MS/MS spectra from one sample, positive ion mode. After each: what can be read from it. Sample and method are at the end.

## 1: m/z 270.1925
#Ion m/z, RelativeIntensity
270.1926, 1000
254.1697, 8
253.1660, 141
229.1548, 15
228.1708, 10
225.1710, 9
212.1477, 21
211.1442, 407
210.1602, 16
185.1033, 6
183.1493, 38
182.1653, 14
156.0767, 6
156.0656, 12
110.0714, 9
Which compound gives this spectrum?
Ion C12H24N5O2+, likely [M+H]+ of C12H23N5O2; structure open. Confidence 0.99. RT 43 s.
Possible structures for C12H23N5O2 [M+H]+ (probability): cyclo(L-Leu-Arg), CC(C)CC1NC(=O)C(CCCNC(=N)N)NC1=O, p=0.42; CCC(C)C1NC(=O)C(CCCNC(=N)N)NC1=O (in silico), p=0.04; none of these, p=0.54
Peak formulas, by exact mass: 270.1926 precursor; 253.1660 C12H21N4O2+ loss of NH3; 211.1442 C11H19N2O2+ loss of CH5N3; 210.1602 C11H20N3O+ loss of CH4N2O; 183.1493 C10H19N2O+ loss of C2H5N3O

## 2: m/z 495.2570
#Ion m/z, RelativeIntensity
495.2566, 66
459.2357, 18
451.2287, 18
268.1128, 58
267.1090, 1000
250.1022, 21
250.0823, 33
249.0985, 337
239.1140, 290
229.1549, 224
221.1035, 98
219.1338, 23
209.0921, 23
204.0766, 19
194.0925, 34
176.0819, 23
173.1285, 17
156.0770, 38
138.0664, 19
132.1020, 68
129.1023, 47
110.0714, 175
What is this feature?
Ion formula C22H35N6O7+; adduct and structure open. Class: Polypeptides. Confidence 1.00. RT 52 s.
Peak formulas, by exact mass: 495.2566 precursor; 267.1090 C11H15N4O4+; 249.0985 C11H13N4O3+; 239.1140 C10H15N4O3+; 229.1549 C11H21N2O3+; 221.1035 C10H13N4O2+; 132.1020 C6H14NO2+; 110.0714 C5H8N3+

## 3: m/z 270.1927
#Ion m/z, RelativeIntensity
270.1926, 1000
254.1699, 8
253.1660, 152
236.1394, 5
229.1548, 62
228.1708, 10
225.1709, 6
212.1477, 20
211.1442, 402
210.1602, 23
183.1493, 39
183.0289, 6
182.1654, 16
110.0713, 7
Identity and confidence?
Ion C12H24N5O2+, likely [M+H]+ of C12H23N5O2; structure open. Class: Carboxylic acids and derivatives. Confidence 0.99. RT 48 s.
Possible structures for C12H23N5O2 [M+H]+ (probability): cyclo(L-Leu-Arg), CC(C)CC1NC(=O)C(CCCNC(=N)N)NC1=O, p=0.42; CCC(C)C1NC(=O)C(CCCNC(=N)N)NC1=O (in silico), p=0.04; none of these, p=0.54
Peak formulas, by exact mass: 270.1926 precursor; 253.1660 C12H21N4O2+ loss of NH3; 211.1442 C11H19N2O2+ loss of CH5N3; 210.1602 C11H20N3O+ loss of CH4N2O; 183.1493 C10H19N2O+ loss of C2H5N3O

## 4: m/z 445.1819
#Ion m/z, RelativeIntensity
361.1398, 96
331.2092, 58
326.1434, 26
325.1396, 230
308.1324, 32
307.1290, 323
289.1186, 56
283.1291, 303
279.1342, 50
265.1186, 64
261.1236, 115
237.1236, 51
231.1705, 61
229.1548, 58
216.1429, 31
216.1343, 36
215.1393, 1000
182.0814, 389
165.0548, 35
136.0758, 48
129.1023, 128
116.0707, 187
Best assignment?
Ion C19H29N2O10+, likely [M+H]+ of C19H28N2O10; structure open. Confidence 0.96. RT 48 s.
Peak formulas, by exact mass: 361.1398 C18H21N2O6+ loss of CH8O4; 325.1396 C15H21N2O6+ loss of C4H8O4; 307.1290 C15H19N2O5+ loss of C4H10O5; 283.1291 C13H19N2O5+ loss of C6H10O5; 279.1342 C14H19N2O4+ loss of C5H10O6; 265.1186 C13H17N2O4+ loss of C6H12O6; 261.1236 C14H17N2O3+ loss of C5H12O7; 237.1236 C12H17N2O3+; 231.1705 C11H23N2O3+; 229.1548 C11H21N2O3+; 215.1393 C10H19N2O3+; 182.0814 C9H12NO3+; 136.0758 C8H10NO+; 116.0707 C5H10NO2+

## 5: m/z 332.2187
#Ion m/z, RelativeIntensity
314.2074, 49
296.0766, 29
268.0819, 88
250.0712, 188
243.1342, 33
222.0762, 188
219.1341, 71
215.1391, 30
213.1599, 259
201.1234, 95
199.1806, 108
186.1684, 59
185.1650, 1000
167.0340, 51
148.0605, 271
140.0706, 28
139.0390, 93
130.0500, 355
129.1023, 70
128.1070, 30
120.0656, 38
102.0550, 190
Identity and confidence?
Ion C15H30N3O5+, likely [M+H]+ of C15H29N3O5; structure open. Confidence 0.98. RT 49 s.
Peak formulas, by exact mass: 314.2074 C15H28N3O4+ loss of H2O; 219.1341 C9H19N2O4+ loss of C6H11NO; 213.1599 C11H21N2O2+ loss of C4H9NO3; 201.1234 C9H17N2O3+ loss of C6H13NO2; 199.1806 C11H23N2O+ loss of C4H7NO4; 185.1650 C10H21N2O+ loss of C5H9NO4; 167.0340 C8H7O4+ loss of C7H23N3O; 148.0605 C5H10NO4+ loss of C10H20N2O; 139.0390 C7H7O3+ loss of C8H23N3O2; 130.0500 C5H8NO3+; 102.0550 C4H8NO2+

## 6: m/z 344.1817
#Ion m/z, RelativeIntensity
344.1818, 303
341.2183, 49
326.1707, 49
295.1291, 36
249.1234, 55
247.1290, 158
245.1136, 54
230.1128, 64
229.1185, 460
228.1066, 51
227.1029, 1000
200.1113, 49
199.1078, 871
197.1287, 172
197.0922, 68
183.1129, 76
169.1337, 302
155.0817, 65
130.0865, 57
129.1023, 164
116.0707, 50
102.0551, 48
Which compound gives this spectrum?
Ion C15H26N3O6+, likely [M+H]+ of C15H25N3O6; structure open. Class: Carboxylic acids and derivatives. Confidence 0.98. RT 52 s.
Possible structures for C15H25N3O6 [M+H]+ (probability): Pro-Glu-Val, CC(C)C(NC(=O)C(CCC(=O)O)NC(=O)C1CCCN1)C(=O)O, p=0.43; none of these, p=0.57
Peak formulas, by exact mass: 344.1818 precursor; 326.1707 C15H24N3O5+ loss of H2O; 249.1234 C13H17N2O3+ loss of C2H9NO3; 247.1290 C10H19N2O5+ loss of C5H7NO; 245.1136 C10H17N2O5+ loss of C5H9NO; 230.1128 C9H16N3O4+ loss of C6H10O2; 229.1185 C10H17N2O4+ loss of C5H9NO2; 227.1029 C10H15N2O4+ loss of C5H11NO2; 199.1078 C9H15N2O3+ loss of C6H11NO3; 197.1287 C10H17N2O2+ loss of C5H9NO4; 197.0922 C9H13N2O3+ loss of C6H13NO3; 183.1129 C9H15N2O2+ loss of C6H11NO4; 169.1337 C9H17N2O+ loss of C6H9NO5; 155.0817 C7H11N2O2+ loss of C8H15NO4; 130.0865 C6H12NO2+; 116.0707 C5H10NO2+; 102.0551 C4H8NO2+

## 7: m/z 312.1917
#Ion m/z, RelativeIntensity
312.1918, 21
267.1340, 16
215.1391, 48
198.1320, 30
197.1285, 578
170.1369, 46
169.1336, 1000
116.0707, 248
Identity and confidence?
Ion formula C15H26N3O4+; adduct and structure open. Class: Carboxylic acids and derivatives. Confidence 1.00. RT 45 s.
Peak formulas, by exact mass: 312.1918 precursor; 215.1391 C10H19N2O3+ loss of C5H7NO; 197.1285 C10H17N2O2+ loss of C5H9NO2; 169.1336 C9H17N2O+ loss of C6H9NO3; 116.0707 C5H10NO2+ loss of C10H16N2O2

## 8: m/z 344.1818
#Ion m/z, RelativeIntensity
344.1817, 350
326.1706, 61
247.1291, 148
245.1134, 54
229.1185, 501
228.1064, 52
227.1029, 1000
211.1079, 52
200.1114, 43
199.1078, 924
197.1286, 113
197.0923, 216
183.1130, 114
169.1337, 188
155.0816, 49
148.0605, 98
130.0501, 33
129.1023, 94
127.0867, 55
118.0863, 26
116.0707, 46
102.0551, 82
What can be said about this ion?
Ion C15H26N3O6+, likely [M+H]+ of C15H25N3O6; structure open. Class: Carboxylic acids and derivatives. Confidence 1.00. RT 46 s.
Possible structures for C15H25N3O6 [M+H]+ (probability): Pro-Glu-Val, CC(C)C(NC(=O)C(CCC(=O)O)NC(=O)C1CCCN1)C(=O)O, p=0.43; none of these, p=0.57
Peak formulas, by exact mass: 344.1817 precursor; 326.1706 C15H24N3O5+ loss of H2O; 247.1291 C10H19N2O5+ loss of C5H7NO; 245.1134 C10H17N2O5+ loss of C5H9NO; 229.1185 C10H17N2O4+ loss of C5H9NO2; 227.1029 C10H15N2O4+ loss of C5H11NO2; 211.1079 C10H15N2O3+ loss of C5H11NO3; 199.1078 C9H15N2O3+ loss of C6H11NO3; 197.1286 C10H17N2O2+ loss of C5H9NO4; 197.0923 C9H13N2O3+ loss of C6H13NO3; 183.1130 C9H15N2O2+ loss of C6H11NO4; 169.1337 C9H17N2O+ loss of C6H9NO5; 155.0816 C7H11N2O2+ loss of C8H15NO4; 148.0605 C5H10NO4+ loss of C10H16N2O2; 127.0867 C6H11N2O+; 116.0707 C5H10NO2+; 102.0551 C4H8NO2+

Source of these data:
Organism: Mitsuaria sp. BK037
Mass spectrometer: Q Exactive
Material: culture supernatant
Strain: Mitsuaria sp. BK037
Extract: methanol-water (1:1)
Method: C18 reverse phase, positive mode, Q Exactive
Medium: R2A
Data set: Populus trees 153 microbial isolates
Repository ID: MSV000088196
